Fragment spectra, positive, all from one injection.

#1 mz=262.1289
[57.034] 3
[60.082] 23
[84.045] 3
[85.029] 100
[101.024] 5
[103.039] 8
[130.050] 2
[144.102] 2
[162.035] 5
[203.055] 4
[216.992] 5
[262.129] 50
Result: CAR 4:1;O2, C11H19NO6, [M+H]+ (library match). (acylcarnitine). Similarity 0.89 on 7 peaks. Elutes at 1.3 min.
Peak formulas, by exact mass: 57.034 C3H5O+ | 60.082 C3H10N+ | 85.029 C4H5O2+ (loss of C7H15NO4) | 101.024 C4H5O3+ (loss of C7H15NO3) | 103.039 C4H7O3+ (loss of C7H13NO3) | 144.102 C7H14NO2+ (loss of C4H6O4) | 203.055 C8H11O6+ (loss of C3H9N) | 262.129 precursor

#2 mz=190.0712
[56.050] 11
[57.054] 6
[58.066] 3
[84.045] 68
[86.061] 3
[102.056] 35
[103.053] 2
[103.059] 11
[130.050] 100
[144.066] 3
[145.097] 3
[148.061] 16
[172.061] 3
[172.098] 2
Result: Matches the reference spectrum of N-acetyl-dl-glutamic acid. Formula C7H11NO5, ion [M+H]+, structure CC(=O)NC(CCC(=O)O)C(=O)O. Class: Organic acids and derivatives / Carboxylic acids and derivatives. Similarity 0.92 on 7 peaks. Elutes at 1.5 min.
Peak formulas, by exact mass: 56.050 C3H6N+ (loss of C4H6O5) | 84.045 C4H6NO+ (loss of C3H6O4) | 102.056 C4H8NO2+ (loss of C3H4O3) | 130.050 C5H8NO3+ from *CC(NC(C)=O)C(=O)O | 144.066 C6H10NO3+ (loss of CH2O2) | 148.061 C5H10NO4+ (loss of C2H2O) | 172.061 C7H10NO4+ (loss of H2O)

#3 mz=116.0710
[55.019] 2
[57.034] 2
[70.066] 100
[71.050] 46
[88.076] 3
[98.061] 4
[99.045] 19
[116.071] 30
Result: The ion is C5H10NO2+. Elutes at 1.7 min.
Peak formulas, by exact mass: 70.066 C4H8N+ (loss of CH2O2) | 71.050 C4H7O+ (loss of CH3NO) | 99.045 C5H7O2+ (loss of NH3) | 116.071 precursor

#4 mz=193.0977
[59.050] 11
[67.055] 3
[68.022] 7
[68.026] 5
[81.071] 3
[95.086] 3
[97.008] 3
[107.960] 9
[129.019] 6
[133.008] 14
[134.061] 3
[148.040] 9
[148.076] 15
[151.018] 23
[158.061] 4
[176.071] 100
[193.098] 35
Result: Ion formula probably C10H13N2O2+. Elutes at 1.8 min.
Peak formulas, by exact mass: 59.050 C3H7O+ (loss of C7H6N2O) | 148.040 C8H6NO2+ (loss of C2H7N) | 148.076 C9H10NO+ (loss of CH3NO) | 158.061 C10H8NO+ (loss of H2O + NH3) | 176.071 C10H10NO2+ (loss of NH3) | 193.098 precursor
Ranked candidates for C10H12N2O2 [M+H]+: 3-(2-aminoethyl)-5-hydroxy-1,3-dihydroindol-2-one, NCCC1C(=O)Nc2ccc(O)cc21: 33% | not listed: 67%

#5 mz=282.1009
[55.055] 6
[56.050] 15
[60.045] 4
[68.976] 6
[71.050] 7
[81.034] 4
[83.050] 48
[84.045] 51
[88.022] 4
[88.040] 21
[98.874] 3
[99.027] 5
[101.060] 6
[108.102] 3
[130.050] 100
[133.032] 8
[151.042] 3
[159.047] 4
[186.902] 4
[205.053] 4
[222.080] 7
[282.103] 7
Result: Likely formula C10H19NO6S ([M+H]+, ion C10H20NO6S+). Elutes at 1.9 min.
Peak formulas, by exact mass: 55.055 C4H7+ | 56.050 C3H6N+ | 60.045 C2H6NO+ | 71.050 C4H7O+ | 83.050 C5H7O+ (loss of C5H13NO5S) | 84.045 C4H6NO+ (loss of C6H14O5S) | 88.040 C3H6NO2+ (loss of C7H14O4S) | 99.027 C5H7S+ (loss of C5H13NO6) | 101.060 C5H9O2+ (loss of C5H11NO4S) | 130.050 C5H8NO3+ (loss of C5H12O3S) | 133.032 C5H9O2S+ (loss of C5H11NO4) | 205.053 C8H13O4S+ (loss of C2H7NO2) | 222.080 C8H16NO4S+ (loss of C2H4O2) | 282.103 precursor
Ranked candidates for C10H19NO6S [M+H]+: CC(=O)NC(CSCCC(O)C(O)CO)C(=O)O (in silico): 8% | CC(=O)NC(CSCC(O)C(C)(O)CO)C(=O)O (in silico): 6% | not listed: 86%

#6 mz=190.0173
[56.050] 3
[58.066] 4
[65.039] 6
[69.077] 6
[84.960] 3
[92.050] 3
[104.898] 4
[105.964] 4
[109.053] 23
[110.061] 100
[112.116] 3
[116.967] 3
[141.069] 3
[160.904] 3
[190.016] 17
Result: Likely formula C6H7NO4S ([M+H]+, ion C6H8NO4S+). Elutes at 1.9 min.
Peak formulas, by exact mass: 65.039 C5H5+ (loss of CH3NO4S) | 109.053 C6H7NO+• | 110.061 C6H8NO+ (loss of SO3) | 190.016 precursor
Ranked candidates for C6H7NO4S [M+H]+: 2-Aminophenyl sulfate, Nc1ccccc1OS(=O)(=O)O: 9% | 4-aminophenyl hydrogen sulfate, Nc1ccc(OS(=O)(=O)O)cc1: 6% | not listed: 85%

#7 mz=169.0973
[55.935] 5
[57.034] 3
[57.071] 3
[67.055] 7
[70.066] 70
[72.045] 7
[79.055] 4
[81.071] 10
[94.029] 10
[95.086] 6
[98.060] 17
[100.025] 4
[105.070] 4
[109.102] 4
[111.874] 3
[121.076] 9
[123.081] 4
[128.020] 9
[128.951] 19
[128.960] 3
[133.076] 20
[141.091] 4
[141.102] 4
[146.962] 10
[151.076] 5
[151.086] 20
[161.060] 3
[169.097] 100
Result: The ion is C8H13N2O2+. Elutes at 4.3 min.
Peak formulas, by exact mass: 57.034 C3H5O+ (loss of C5H8N2O) | 57.071 C4H9+ (loss of C4H4N2O2) | 67.055 C5H7+ (loss of C3H6N2O2) | 70.066 C4H8N+ (loss of C4H5NO2) | 72.045 C3H6NO+ (loss of C5H7NO) | 79.055 C6H7+ (loss of C2H6N2O2) | 81.071 C6H9+ (loss of C2H4N2O2) | 94.029 C5H4NO+ (loss of C3H9NO) | 95.086 C7H11+ (loss of CH2N2O2) | 98.060 C5H8NO+ (loss of C3H5NO) | 121.076 C7H9N2+ (loss of CH4O2) | 133.076 C8H9N2+ (loss of 2 H2O) | 141.102 C7H13N2O+ (loss of CO) | 151.086 C8H11N2O+ (loss of H2O) | 169.097 precursor
Ranked candidates for C8H12N2O2 [M+H]+: Cyclo(-Ala-Pro), CC1N=C(O)C2CCCN2C1=O: 21% | 2-[5-(2-hydroxyethyl)pyrazin-2-yl]ethanol, OCCc1cnc(CCO)cn1: 3% | not listed: 76%

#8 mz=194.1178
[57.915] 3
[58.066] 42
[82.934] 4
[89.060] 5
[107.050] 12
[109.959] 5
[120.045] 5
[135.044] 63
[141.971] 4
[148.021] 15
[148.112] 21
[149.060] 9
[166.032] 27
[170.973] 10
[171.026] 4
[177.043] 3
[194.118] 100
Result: Likely formula C11H15NO2 ([M+H]+, ion C11H16NO2+). Elutes at 4.5 min.
Peak formulas, by exact mass: 58.066 C3H8N+ (loss of C8H8O2) | 107.050 C7H7O+ (loss of C4H9NO) | 120.045 C7H6NO+ (loss of C4H10O) | 135.044 C8H7O2+ (loss of C3H9N) | 148.112 C10H14N+ (loss of CH2O2) | 149.060 C9H9O2+ (loss of C2H7N) | 194.118 precursor

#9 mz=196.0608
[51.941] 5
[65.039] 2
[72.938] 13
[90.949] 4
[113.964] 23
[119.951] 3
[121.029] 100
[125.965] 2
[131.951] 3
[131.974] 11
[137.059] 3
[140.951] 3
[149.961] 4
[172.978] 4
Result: The ion is C9H10NO4+. Elutes at 4.5 min.
Peak formulas, by exact mass: 121.029 C7H5O2+ (loss of C2H5NO2)

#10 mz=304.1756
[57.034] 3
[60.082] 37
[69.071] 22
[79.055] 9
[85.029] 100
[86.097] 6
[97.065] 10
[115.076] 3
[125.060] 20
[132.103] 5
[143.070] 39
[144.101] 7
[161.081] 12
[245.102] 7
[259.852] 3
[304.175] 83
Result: Fragments are those of a acylcarnitine. Mass fits CAR 7:1;O2, C14H25NO6, as [M+H]+. The places of the oxygens and of any double bond are not determined. Elutes at 4.6 min.
Peak formulas, by exact mass: 60.082 C3H10N+ | 69.071 C5H9+ | 79.055 C6H7+ | 85.029 C4H5O2+ | 86.097 C5H12N+ | 97.065 C6H9O+ | 125.060 C7H9O2+ (loss of C7H17NO4) | 132.103 C6H14NO2+ (loss of C8H12O4) | 143.070 C7H11O3+ (loss of C7H15NO3) | 144.101 C7H14NO2+ (loss of C7H12O4) | 161.081 C7H13O4+ (loss of C7H13NO2) | 245.102 C11H17O6+ (loss of C3H9N) | 304.175 precursor

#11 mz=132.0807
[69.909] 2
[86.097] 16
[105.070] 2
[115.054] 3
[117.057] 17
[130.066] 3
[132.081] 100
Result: The ion is C9H10N+. Likely class: Indoles and derivatives. Elutes at 4.6 min.
Peak formulas, by exact mass: 105.070 C8H9+ (loss of HCN) | 115.054 C9H7+ (loss of NH3) | 117.057 C8H7N+• | 132.081 precursor

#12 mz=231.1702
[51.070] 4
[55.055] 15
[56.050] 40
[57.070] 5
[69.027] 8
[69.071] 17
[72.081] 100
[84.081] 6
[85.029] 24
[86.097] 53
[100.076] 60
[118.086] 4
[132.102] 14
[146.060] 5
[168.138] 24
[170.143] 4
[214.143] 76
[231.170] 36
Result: Likely formula C11H22N2O3 ([M+H]+, ion C11H23N2O3+). Likely class: Carboxylic acids and derivatives. Elutes at 4.6 min.
Peak formulas, by exact mass: 55.055 C4H7+ (loss of C7H16N2O3) | 56.050 C3H6N+ (loss of C8H17NO3) | 57.070 C4H9+ (loss of C7H14N2O3) | 69.071 C5H9+ (loss of C6H14N2O3) | 72.081 C4H10N+ (loss of C7H13NO3) | 84.081 C5H10N+ (loss of C6H13NO3) | 85.029 C4H5O2+ (loss of C7H18N2O) | 86.097 C5H12N+ (loss of C6H11NO3) | 100.076 C5H10NO+ (loss of C6H13NO2) | 132.102 C6H14NO2+ (loss of C5H9NO) | 168.138 C10H18NO+ (loss of CH5NO2) | 231.170 precursor
Ranked candidates for C11H22N2O3 [M+H]+: Valylleucine, CC(C)CC(NC(=O)C(N)C(C)C)C(=O)O: 15% | ValylIsoleucine, CCC(C)C(NC(=O)C(N)C(C)C)C(=O)O: 9% | not listed: 76%

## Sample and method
Organism or sample type: Mus musculus
Instrument: Q Exactive
Preparation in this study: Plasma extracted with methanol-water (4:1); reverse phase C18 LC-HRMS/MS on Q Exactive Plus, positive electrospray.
Health: healthy
Method: C18 positive, Q Exactive Plus
Material: blood plasma
Strain: C57Bl/6j
Extract: methanol-water (4:1)
Treatment: control diet
Title: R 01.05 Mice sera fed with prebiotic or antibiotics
Tags: C57Bl/6, Mice, plasma
